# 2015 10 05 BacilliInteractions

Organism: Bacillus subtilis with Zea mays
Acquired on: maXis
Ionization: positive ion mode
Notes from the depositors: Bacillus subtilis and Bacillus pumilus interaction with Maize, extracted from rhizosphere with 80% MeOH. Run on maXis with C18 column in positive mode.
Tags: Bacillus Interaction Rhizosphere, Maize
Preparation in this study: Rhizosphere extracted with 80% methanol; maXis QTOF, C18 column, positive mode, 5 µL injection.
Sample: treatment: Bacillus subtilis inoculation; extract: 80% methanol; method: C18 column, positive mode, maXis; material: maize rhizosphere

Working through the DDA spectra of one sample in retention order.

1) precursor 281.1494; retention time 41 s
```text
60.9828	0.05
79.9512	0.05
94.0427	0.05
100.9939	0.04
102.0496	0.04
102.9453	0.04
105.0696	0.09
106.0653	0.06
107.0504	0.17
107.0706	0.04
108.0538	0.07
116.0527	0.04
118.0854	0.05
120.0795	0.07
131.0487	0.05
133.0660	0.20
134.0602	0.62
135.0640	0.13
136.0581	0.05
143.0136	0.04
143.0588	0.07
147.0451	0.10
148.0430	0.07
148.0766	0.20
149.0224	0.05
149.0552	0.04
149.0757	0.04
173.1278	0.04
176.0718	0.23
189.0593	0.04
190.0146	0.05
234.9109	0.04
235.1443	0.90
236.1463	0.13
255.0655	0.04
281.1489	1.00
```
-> Best ion formula, uncertain: C14H21N2O4+. Likely class: Carboxylic acids and derivatives. (p = 0.90).
Peak formulas, by exact mass: m/z 281.1489 C14H21N2O4+ (precursor) | m/z 235.1443 C13H19N2O2+ loss of CH2O2 | m/z 176.0718 C10H10NO2+ | m/z 173.1278 C8H17N2O2+ | m/z 149.0552 C4H9N2O4+ | m/z 149.0224 C8H5O3+ | m/z 148.0766 C9H10NO+ | m/z 147.0451 C9H7O2+ | m/z 134.0602 C8H8NO+ | m/z 133.0660 C9H9O+ | m/z 131.0487 C9H7O+ | m/z 118.0854 C5H12NO2+ | m/z 107.0706 C4H11O3+ | m/z 107.0504 C7H7O+ | m/z 106.0653 C7H8N+ | m/z 105.0696 C8H9+
Structure candidates for C14H20N2O4 [M+H]+, most likely first: CCC(C)C(N=Cc1c(CO)cnc(C)c1O)C(=O)O: 0.16 | Val-Tyr, CC(C)C(N)C(=O)NC(Cc1ccc(O)cc1)C(=O)O: 0.03 | none of these: 0.81

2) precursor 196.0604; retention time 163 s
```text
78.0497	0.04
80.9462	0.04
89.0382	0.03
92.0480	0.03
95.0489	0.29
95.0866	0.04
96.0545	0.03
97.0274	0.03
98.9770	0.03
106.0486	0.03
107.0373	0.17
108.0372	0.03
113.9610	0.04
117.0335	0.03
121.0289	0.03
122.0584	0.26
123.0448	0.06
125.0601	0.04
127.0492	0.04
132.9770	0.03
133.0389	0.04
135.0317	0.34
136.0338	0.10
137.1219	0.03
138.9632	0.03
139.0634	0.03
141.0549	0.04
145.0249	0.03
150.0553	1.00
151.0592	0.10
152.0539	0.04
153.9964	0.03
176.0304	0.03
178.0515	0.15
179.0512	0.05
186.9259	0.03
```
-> Likely formula C9H9NO4 ([M+H]+, ion C9H10NO4+). (p = 0.94).
Peak formulas, by exact mass: m/z 178.0515 C9H8NO3+ loss of H2O | m/z 150.0553 C8H8NO2+ loss of CH2O2 | m/z 141.0549 C7H9O3+ loss of C2HNO | m/z 123.0448 C7H7O2+ loss of C2H3NO2 | m/z 95.0489 C6H7O+
Structure candidates for C9H9NO4 [M+H]+, most likely first: 2-Hydroxy-7-methoxy-2H-1,4-benzoxazin-3(4H)-one, COc1ccc2c(c1)OC(O)C(=O)N2: 0.29 | none of these: 0.71

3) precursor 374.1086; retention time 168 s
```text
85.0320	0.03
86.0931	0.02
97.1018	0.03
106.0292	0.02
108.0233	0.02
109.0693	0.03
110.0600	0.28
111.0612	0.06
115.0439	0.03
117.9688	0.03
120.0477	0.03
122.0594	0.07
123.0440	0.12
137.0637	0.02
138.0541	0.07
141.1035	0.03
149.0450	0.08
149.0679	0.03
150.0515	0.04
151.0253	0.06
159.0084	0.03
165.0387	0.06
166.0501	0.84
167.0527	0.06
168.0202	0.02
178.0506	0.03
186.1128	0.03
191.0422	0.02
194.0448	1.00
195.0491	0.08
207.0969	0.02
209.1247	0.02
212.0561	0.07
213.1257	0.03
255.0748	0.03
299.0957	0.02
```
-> [M+H]+ of C15H19NO10. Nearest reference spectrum DIMBOA + O-Hex, COc1ccc2c(c1)OC(OC1OC(CO)C(O)C(O)C1O)C(=O)N2O; the fit is partial, so an isomer is as likely.
Peak formulas, by exact mass: m/z 212.0561 C9H10NO5+ | m/z 194.0448 C9H8NO4+ | m/z 178.0506 C9H8NO3+ | m/z 166.0501 C8H8NO3+ | m/z 149.0450 C5H9O5+ | m/z 138.0541 C7H8NO2+ | m/z 122.0594 C7H8NO+ | m/z 110.0600 C6H8NO+

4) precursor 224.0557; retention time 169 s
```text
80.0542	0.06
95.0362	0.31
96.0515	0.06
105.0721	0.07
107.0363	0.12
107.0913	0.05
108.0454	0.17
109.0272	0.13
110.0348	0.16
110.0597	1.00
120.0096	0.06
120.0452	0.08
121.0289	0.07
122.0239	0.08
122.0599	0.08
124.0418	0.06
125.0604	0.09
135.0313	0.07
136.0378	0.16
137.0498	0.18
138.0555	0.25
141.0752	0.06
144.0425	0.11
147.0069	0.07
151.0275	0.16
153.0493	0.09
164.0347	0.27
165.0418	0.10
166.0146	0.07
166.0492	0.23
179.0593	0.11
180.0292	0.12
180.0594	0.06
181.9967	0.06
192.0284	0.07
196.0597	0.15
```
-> Likely formula C10H9NO5 ([M+H]+, ion C10H10NO5+). (p = 0.92).
Peak formulas, by exact mass: m/z 196.0597 C9H10NO4+ loss of CO | m/z 192.0284 C9H6NO4+ loss of CH4O | m/z 180.0292 C8H6NO4+ loss of C2H4O | m/z 166.0492 C8H8NO3+ loss of C2H2O2 | m/z 166.0146 C7H4NO4+ loss of C3H6O | m/z 164.0347 C8H6NO3+ loss of C2H4O2 | m/z 138.0555 C7H8NO2+ loss of C3H2O3 | m/z 125.0604 C7H9O2+ loss of C3HNO3 | m/z 122.0599 C7H8NO+ | m/z 122.0239 C6H4NO2+ | m/z 121.0289 C7H5O2+ | m/z 120.0452 C7H6NO+ | m/z 110.0597 C6H8NO+ | m/z 108.0454 C6H6NO+
Structure candidates for C10H9NO5 [M+H]+, most likely first: 6,7-dimethoxy-1H-3,1-benzoxazine-2,4-dione, COc1cc2[nH]c(=O)oc(=O)c2cc1OC: 0.08 | 6,7-dimethoxy-4H-1,4-benzoxazine-2,3-dione, COc1cc2[nH]c(=O)c(=O)oc2cc1OC: 0.06 | 8-methoxy-3-oxo-4H-1,4-benzoxazine-6-carboxylic acid, COc1cc(C(=O)O)cc2c1OCC(=O)N2: 0.04 | none of these: 0.82

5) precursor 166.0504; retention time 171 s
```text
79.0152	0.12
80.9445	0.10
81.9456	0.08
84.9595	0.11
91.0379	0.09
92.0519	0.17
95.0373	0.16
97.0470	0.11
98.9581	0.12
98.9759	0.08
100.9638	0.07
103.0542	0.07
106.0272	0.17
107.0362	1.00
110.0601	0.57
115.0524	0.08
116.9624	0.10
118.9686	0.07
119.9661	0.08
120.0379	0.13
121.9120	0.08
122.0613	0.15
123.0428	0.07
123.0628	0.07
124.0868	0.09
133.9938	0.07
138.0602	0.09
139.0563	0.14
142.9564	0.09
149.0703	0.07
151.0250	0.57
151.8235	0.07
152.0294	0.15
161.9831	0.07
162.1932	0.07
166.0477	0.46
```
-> Likely formula C8H7NO3 ([M+H]+, ion C8H8NO3+). (p = 0.90).
Peak formulas, by exact mass: m/z 122.0613 C7H8NO+ loss of CO2 | m/z 110.0601 C6H8NO+ loss of C2O2
Structure candidates for C8H7NO3 [M+H]+, most likely first: Coixol, COc1ccc2nc(O)oc2c1: 0.43 | 5-Pyridoxolactone, Cc1ncc2c(c1O)COC2=O: 0.05 | 2-methoxy-1,3-benzoxazol-6-ol, COc1nc2ccc(O)cc2o1: 0.03 | none of these: 0.49

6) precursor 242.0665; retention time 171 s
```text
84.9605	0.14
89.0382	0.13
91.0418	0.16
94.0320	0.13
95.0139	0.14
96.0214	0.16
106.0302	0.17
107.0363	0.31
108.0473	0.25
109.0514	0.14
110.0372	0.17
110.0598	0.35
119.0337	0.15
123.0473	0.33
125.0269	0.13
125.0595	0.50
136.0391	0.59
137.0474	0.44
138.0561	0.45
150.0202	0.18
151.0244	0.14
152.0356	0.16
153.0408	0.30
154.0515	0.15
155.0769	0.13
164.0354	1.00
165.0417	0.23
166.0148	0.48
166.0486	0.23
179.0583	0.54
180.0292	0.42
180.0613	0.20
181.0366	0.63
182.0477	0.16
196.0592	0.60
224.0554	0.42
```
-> Likely formula C10H11NO6 ([M+H]+, ion C10H12NO6+). (p = 0.96).
Peak formulas, by exact mass: m/z 224.0554 C10H10NO5+ loss of H2O | m/z 196.0592 C9H10NO4+ loss of CH2O2 | m/z 180.0292 C8H6NO4+ loss of C2H6O2 | m/z 166.0148 C7H4NO4+ loss of C3H8O2 | m/z 164.0354 C8H6NO3+ loss of C2H6O3 | m/z 153.0408 C4H9O6+ loss of C6H3N | m/z 152.0356 C7H6NO3+ loss of C3H6O3 | m/z 151.0244 C4H7O6+ loss of C6H5N | m/z 138.0561 C7H8NO2+ | m/z 136.0391 C7H6NO2+ | m/z 125.0595 C7H9O2+ | m/z 119.0337 C4H7O4+ | m/z 110.0598 C6H8NO+ | m/z 106.0302 C6H4NO+ | m/z 95.0139 C5H3O2+ | m/z 89.0382 C7H5+

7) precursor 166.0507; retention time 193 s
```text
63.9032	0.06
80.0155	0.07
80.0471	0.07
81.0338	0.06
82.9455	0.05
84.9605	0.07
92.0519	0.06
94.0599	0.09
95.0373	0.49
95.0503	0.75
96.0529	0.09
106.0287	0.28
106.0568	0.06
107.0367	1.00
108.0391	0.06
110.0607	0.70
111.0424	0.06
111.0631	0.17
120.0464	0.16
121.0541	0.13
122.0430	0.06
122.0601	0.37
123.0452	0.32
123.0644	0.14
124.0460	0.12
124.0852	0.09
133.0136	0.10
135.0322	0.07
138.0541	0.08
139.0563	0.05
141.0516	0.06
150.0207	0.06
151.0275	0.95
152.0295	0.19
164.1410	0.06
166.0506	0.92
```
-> Composition C8H8NO3+; not identified further. Likely class: Benzoxazoles. (p = 1.00).
Peak formulas, by exact mass: m/z 166.0506 C8H8NO3+ (precursor) | m/z 138.0541 C7H8NO2+ loss of CO | m/z 123.0452 C7H7O2+ loss of HNCO | m/z 122.0601 C7H8NO+ loss of CO2 | m/z 110.0607 C6H8NO+ loss of C2O2 | m/z 106.0287 C6H4NO+ loss of C2H4O2 | m/z 95.0503 C6H7O+ loss of C2HNO2 | m/z 81.0338 C5H5O+ loss of C3H3NO2

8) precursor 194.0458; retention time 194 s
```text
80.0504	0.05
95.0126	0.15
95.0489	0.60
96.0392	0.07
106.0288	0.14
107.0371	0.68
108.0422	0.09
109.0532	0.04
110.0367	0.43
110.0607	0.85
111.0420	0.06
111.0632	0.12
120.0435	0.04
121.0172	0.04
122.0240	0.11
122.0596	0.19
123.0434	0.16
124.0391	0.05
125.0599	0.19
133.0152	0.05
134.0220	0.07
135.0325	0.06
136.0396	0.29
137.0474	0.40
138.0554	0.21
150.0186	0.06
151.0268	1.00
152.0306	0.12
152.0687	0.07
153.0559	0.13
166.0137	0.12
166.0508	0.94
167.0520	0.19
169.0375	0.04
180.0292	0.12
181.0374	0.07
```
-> Composition C9H8NO4+; not identified further. (p = 0.94).
Peak formulas, by exact mass: m/z 180.0292 C8H6NO4+ loss of CH2 | m/z 166.0508 C8H8NO3+ loss of CO | m/z 166.0137 C7H4NO4+ loss of C2H4 | m/z 150.0186 C7H4NO3+ loss of C2H4O | m/z 138.0554 C7H8NO2+ loss of C2O2 | m/z 136.0396 C7H6NO2+ loss of C2H2O2 | m/z 124.0391 C6H6NO2+ loss of C3H2O2 | m/z 123.0434 C7H7O2+ loss of C2HNO2 | m/z 122.0596 C7H8NO+ loss of C2O3 | m/z 122.0240 C6H4NO2+ loss of C3H4O2 | m/z 120.0435 C7H6NO+ loss of C2H2O3 | m/z 110.0607 C6H8NO+ loss of C3O3 | m/z 106.0288 C6H4NO+ loss of C3H4O3 | m/z 95.0489 C6H7O+ loss of C3HNO3 | m/z 95.0126 C5H3O2+ loss of C4H5NO2 | m/z 80.0504 C5H6N+
Structure candidates, most likely first: DIMBOA, COc1ccc2c(c1)OC(O)C(=O)N2O as [M+H-H2O]+: 0.22 | 4-methoxy-2-oxo-3H-1,3-benzoxazole-7-carbaldehyde, COc1ccc(C=O)c2oc(=O)[nH]c12 as [M+H]+: 0.04 | 7-methoxy-4H-1,4-benzoxazine-2,3-dione, COc1ccc2[nH]c(=O)c(=O)oc2c1 as [M+H]+: 0.03 | none of these: 0.71

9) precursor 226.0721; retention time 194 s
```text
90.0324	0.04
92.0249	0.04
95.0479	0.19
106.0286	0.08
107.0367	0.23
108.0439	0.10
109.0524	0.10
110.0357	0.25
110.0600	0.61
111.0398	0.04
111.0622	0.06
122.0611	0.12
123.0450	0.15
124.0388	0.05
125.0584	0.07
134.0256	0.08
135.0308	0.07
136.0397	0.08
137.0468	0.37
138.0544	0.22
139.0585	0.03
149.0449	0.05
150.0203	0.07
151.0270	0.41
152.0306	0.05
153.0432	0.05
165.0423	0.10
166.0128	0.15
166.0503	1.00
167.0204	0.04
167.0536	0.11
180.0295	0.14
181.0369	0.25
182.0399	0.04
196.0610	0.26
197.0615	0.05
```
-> Likely formula C10H11NO5 ([M+H]+, ion C10H12NO5+). (p = 0.93).
Peak formulas, by exact mass: m/z 196.0610 C9H10NO4+ loss of CH2O | m/z 180.0295 C8H6NO4+ loss of C2H6O | m/z 166.0503 C8H8NO3+ loss of C2H4O2 | m/z 166.0128 C7H4NO4+ loss of C3H8O | m/z 149.0449 C5H9O5+ loss of C5H3N | m/z 138.0544 C7H8NO2+ loss of C3H4O3 | m/z 136.0397 C7H6NO2+ loss of C3H6O3 | m/z 124.0388 C6H6NO2+ | m/z 123.0450 C7H7O2+ | m/z 122.0611 C7H8NO+ | m/z 110.0600 C6H8NO+ | m/z 108.0439 C6H6NO+ | m/z 106.0286 C6H4NO+

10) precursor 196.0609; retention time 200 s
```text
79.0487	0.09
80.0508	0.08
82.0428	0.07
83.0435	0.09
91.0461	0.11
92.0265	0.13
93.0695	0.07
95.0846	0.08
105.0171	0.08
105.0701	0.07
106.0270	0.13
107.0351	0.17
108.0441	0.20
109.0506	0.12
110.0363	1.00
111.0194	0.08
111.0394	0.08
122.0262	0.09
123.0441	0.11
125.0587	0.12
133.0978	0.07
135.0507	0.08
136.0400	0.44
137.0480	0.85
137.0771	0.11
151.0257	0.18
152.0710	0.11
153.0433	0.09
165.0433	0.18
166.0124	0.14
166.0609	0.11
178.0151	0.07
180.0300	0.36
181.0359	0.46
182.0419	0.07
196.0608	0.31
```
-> Best ion formula, uncertain: C9H10NO4+. (p = 0.89).
Peak formulas, by exact mass: m/z 196.0608 C9H10NO4+ (precursor) | m/z 180.0300 C8H6NO4+ loss of CH4 | m/z 166.0124 C7H4NO4+ loss of C2H6 | m/z 152.0710 C8H10NO2+ loss of CO2 | m/z 136.0400 C7H6NO2+ loss of C2H4O2 | m/z 125.0587 C7H9O2+ loss of C2HNO2 | m/z 123.0441 C7H7O2+ loss of C2H3NO2 | m/z 108.0441 C6H6NO+ loss of C3H4O3 | m/z 107.0351 C3H7O4+ loss of C6H3N | m/z 105.0701 C8H9+ loss of CHNO4 | m/z 105.0171 C3H5O4+ loss of C6H5N | m/z 93.0695 C7H9+ | m/z 80.0508 C5H6N+

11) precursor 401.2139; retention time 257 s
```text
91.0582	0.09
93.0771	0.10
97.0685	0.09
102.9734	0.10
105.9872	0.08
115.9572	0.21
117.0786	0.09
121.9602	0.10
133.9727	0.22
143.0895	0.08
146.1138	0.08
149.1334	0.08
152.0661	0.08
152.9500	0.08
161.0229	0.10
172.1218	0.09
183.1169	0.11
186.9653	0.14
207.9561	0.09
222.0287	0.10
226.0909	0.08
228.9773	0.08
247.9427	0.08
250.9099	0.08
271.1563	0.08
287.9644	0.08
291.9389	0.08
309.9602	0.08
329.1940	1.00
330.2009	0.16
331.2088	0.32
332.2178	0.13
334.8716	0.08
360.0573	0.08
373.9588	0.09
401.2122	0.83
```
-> Unknown.

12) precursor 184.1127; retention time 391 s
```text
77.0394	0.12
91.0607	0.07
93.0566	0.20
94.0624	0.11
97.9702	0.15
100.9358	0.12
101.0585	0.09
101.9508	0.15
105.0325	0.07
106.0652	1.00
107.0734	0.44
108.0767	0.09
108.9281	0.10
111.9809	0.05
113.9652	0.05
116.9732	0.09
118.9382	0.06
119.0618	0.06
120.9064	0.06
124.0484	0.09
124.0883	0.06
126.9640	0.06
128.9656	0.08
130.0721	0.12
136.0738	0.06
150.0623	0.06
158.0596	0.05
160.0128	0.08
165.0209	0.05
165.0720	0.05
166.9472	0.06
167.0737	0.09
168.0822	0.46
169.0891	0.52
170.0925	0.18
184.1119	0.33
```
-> Likely formula C13H13N ([M+H]+, ion C13H14N+). Likely class: Pyridines and derivatives. (p = 0.91).
Peak formulas, by exact mass: m/z 184.1119 C13H14N+ (precursor) | m/z 168.0822 C12H10N+ loss of CH4 | m/z 106.0652 C7H8N+ loss of C6H6 | m/z 77.0394 C6H5+
Structure candidates for C13H13N [M+H]+, most likely first: 3-Methyl-N-phenylaniline, Cc1cccc(Nc2ccccc2)c1: 0.32 | N-Methyldiphenylamine, CN(c1ccccc1)c1ccccc1: 0.05 | 4-methyl-N-phenylaniline, Cc1ccc(Nc2ccccc2)cc1: 0.03 | none of these: 0.60

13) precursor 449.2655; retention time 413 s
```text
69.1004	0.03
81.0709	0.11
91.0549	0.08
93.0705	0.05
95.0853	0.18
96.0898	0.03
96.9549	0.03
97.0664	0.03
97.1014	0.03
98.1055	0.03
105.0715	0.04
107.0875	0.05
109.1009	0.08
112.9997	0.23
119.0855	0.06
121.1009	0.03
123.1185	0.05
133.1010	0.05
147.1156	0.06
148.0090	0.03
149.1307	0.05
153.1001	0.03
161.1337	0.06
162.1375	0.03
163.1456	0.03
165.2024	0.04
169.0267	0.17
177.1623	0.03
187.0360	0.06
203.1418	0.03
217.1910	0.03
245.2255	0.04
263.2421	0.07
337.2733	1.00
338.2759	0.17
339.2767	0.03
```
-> Likely formula C22H41O7P ([M+H]+, ion C22H42O7P+). Likely class: Glycerophospholipids. (p = 0.95).
Peak formulas, by exact mass: m/z 337.2733 C21H37O3+ | m/z 187.0360 C4H12O6P+ | m/z 169.0267 C4H10O5P+ | m/z 161.1337 C12H17+ | m/z 133.1010 C10H13+ | m/z 119.0855 C9H11+ | m/z 112.9997 CH6O4P+ | m/z 109.1009 C8H13+ | m/z 95.0853 C7H11+ | m/z 93.0705 C7H9+ | m/z 91.0549 C7H7+ | m/z 81.0709 C6H9+
Structure candidates for C22H41O7P [M+H]+, most likely first: CCCCCC=CCC=CCCCCCCCC(=O)OCC(O)COP(=O)(O)OC: 0.44 | CCCCCC=CCC=CCCCCCCCC(=O)OC(CO)COP(=O)(O)OC (in silico): 0.05 | none of these: 0.51

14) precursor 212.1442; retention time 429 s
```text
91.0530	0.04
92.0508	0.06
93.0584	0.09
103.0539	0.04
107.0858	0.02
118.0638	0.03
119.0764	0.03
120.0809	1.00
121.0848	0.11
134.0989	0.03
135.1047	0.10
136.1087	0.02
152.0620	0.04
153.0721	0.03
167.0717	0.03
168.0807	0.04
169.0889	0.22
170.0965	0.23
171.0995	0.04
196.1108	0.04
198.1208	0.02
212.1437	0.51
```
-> Likely formula C15H17N ([M+H]+, ion C15H18N+). Likely class: Benzene and substituted derivatives. (p = 0.96).
Peak formulas, by exact mass: m/z 212.1437 C15H18N+ (precursor) | m/z 170.0965 C12H12N+ loss of C3H6 | m/z 120.0809 C8H10N+ loss of C7H8 | m/z 103.0539 C8H7+ | m/z 92.0508 C6H6N+
Structure candidates for C15H17N [M+H]+, most likely first: N-phenyl-4-propan-2-ylaniline, CC(C)c1ccc(Nc2ccccc2)cc1: 0.59 | none of these: 0.41

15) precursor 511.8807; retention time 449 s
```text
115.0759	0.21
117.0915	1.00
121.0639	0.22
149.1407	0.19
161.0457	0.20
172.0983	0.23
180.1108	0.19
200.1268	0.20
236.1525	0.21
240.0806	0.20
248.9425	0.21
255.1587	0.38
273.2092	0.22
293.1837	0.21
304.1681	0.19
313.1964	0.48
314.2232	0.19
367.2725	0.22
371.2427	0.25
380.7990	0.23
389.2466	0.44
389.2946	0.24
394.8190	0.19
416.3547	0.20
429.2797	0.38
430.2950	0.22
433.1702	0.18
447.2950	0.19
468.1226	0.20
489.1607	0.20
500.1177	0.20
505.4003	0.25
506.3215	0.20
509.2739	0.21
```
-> Unknown.

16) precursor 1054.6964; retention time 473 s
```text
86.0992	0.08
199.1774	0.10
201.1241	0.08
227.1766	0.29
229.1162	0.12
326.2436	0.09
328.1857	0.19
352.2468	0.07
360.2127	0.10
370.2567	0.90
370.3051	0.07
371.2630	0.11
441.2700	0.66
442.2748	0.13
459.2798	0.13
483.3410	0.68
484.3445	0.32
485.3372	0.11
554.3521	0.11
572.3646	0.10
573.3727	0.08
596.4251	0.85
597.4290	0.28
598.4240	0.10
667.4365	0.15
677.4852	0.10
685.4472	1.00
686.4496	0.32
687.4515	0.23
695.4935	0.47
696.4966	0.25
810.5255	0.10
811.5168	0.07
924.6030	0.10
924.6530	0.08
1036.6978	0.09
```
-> Composition C53H96N7O14+; not identified further. Likely class: Carboxylic acids and derivatives. (p = 0.99).
Peak formulas, by exact mass: m/z 1036.6978 C53H94N7O13+ loss of H2O | m/z 370.3051 C20H40N3O3+ | m/z 326.2436 C17H32N3O3+ | m/z 229.1162 C5H17N4O6+ | m/z 227.1766 C12H23N2O2+ | m/z 201.1241 C9H17N2O3+
